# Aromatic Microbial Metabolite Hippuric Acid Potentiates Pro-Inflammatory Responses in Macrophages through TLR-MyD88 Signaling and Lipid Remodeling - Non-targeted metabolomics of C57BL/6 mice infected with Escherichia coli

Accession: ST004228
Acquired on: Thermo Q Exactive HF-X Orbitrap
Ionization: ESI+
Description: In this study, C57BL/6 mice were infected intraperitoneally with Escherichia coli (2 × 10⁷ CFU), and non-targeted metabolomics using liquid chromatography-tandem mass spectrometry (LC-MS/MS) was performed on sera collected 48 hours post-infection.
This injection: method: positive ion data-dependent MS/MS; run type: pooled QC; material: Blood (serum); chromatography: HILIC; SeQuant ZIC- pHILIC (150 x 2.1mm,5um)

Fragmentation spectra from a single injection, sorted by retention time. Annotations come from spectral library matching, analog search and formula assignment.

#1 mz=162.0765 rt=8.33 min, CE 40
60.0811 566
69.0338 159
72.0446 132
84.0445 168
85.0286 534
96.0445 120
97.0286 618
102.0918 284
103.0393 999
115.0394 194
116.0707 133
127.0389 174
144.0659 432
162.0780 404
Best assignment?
Composition C6H12NO4+; not identified further. (p = 1.00).
Assigned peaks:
m/z 60.0811 C3H10N+
m/z 69.0338 C4H5O+
m/z 72.0446 C3H6NO+
m/z 84.0445 C4H6NO+
m/z 85.0286 C4H5O2+
m/z 96.0445 C5H6NO+
m/z 97.0286 C5H5O2+
m/z 103.0393 C4H7O3+
m/z 115.0394 C5H7O3+
m/z 116.0707 C5H10NO2+
m/z 127.0389 C6H7O3+
m/z 144.0659 C6H10NO3+
m/z 162.0780 precursor

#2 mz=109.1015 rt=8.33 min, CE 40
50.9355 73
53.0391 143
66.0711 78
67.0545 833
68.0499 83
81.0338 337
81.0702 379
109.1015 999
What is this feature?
Composition C8H13+; not identified further. (p = 1.00).
Assigned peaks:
m/z 53.0391 C4H5+
m/z 67.0545 C5H7+
m/z 81.0702 C6H9+
m/z 109.1015 precursor

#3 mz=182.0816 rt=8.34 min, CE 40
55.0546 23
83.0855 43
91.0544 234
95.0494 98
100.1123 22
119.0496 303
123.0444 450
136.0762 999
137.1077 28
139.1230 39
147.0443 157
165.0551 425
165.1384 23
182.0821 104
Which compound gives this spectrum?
Putatively Tyrosine (C9H11NO3, [M+H]+): NC(Cc1ccc(O)cc1)C(=O)O. Belongs to Organic acids and derivatives > Carboxylic acids and derivatives.
Assigned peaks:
m/z 91.0544 C7H7+
m/z 95.0494 C6H7O+
m/z 119.0496 C8H7O+
m/z 123.0444 C7H7O2+
m/z 136.0762 C8H10NO+
m/z 147.0443 C9H7O2+
m/z 165.0551 C9H9O3+
m/z 182.0821 precursor

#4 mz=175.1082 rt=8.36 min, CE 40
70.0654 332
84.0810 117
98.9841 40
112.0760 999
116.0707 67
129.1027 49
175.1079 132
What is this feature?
Composition C7H15N2O3+; not identified further. Class: Carboxylic acids and derivatives. (p = 0.99).
Assigned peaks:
m/z 70.0654 C4H8N+
m/z 84.0810 C5H10N+
m/z 112.0760 C6H10NO+
m/z 116.0707 C5H10NO2+
m/z 129.1027 C6H13N2O+
m/z 175.1079 precursor

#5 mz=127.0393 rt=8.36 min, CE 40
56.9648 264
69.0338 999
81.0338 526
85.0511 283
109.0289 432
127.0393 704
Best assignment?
Composition C6H7O3+; not identified further. (p = 1.00).
Assigned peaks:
m/z 69.0338 C4H5O+
m/z 81.0338 C5H5O+
m/z 109.0289 C6H5O2+
m/z 127.0393 precursor
